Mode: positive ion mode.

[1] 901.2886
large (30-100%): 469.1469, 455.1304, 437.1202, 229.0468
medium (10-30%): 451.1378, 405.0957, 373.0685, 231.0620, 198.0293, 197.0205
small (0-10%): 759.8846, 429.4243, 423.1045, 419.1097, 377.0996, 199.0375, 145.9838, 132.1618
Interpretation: No confident match or formula. It comes off at 4.5 min.

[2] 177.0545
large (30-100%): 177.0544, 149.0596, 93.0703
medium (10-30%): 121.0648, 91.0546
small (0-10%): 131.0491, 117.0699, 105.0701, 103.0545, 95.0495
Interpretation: Composition C10H9O3+; not identified further. Class: Benzofurans. It comes off at 4.5 min.
Annotated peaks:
91.0546 = C7H7+ loss of C3H2O3
93.0703 = C7H9+ loss of C3O3
95.0495 = C6H7O+ loss of C4H2O2
105.0701 = C8H9+ loss of C2O3
121.0648 = C8H9O+ loss of C2O2
149.0596 = C9H9O2+ loss of CO
177.0544 = C10H9O3+ precursor

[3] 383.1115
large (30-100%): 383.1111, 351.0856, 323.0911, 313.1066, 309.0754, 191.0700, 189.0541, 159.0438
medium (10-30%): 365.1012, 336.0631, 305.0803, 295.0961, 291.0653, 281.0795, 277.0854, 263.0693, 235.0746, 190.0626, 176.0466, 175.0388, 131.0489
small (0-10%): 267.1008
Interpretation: Composition C21H19O7+; not identified further. It comes off at 4.5 min.
Annotated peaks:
131.0489 = C9H7O+
159.0438 = C10H7O2+
175.0388 = C10H7O3+
176.0466 = C10H8O3+•
189.0541 = C11H9O3+ loss of C10H10O4
190.0626 = C11H10O3+•
191.0700 = C11H11O3+ loss of C10H8O4
235.0746 = C16H11O2+ loss of C5H8O5
267.1008 = C17H15O3+ loss of C4H4O4
277.0854 = C18H13O3+ loss of C3H6O4
291.0653 = C18H11O4+ loss of C3H8O3
295.0961 = C18H15O4+ loss of C3H4O3
305.0803 = C19H13O4+ loss of C2H6O3
309.0754 = C18H13O5+ loss of C3H6O2
313.1066 = C18H17O5+ loss of C3H2O2
323.0911 = C19H15O5+ loss of C2H4O2
336.0631 = C19H12O6+•
351.0856 = C20H15O6+ loss of CH4O
365.1012 = C21H17O6+ loss of H2O
383.1111 = C21H19O7+ precursor

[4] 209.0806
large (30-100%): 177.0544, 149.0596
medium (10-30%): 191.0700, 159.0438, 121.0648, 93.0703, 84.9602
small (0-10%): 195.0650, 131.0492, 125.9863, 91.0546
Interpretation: Composition C11H13O4+; not identified further. It comes off at 4.5 min.
Annotated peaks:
91.0546 = C7H7+ loss of C4H6O4
93.0703 = C7H9+ loss of C4H4O4
121.0648 = C8H9O+ loss of C3H4O3
149.0596 = C9H9O2+ loss of C2H4O2
159.0438 = C10H7O2+ loss of CH6O2
177.0544 = C10H9O3+ loss of CH4O
191.0700 = C11H11O3+ loss of H2O

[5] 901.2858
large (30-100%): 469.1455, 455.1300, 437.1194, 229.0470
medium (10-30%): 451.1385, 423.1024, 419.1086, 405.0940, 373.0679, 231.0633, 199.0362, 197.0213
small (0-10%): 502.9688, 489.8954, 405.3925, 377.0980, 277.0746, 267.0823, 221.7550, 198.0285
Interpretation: No confident match or formula. It comes off at 4.5 min.

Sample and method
Organism or sample type: Stachytarpheta cayennensis
Acquired on: Q Exactive
Method: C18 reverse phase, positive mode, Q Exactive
Latitude and longitude as deposited: 21.59 N, 157.96 W
Extract: methanol-water (4:1)
Material: plant
Project: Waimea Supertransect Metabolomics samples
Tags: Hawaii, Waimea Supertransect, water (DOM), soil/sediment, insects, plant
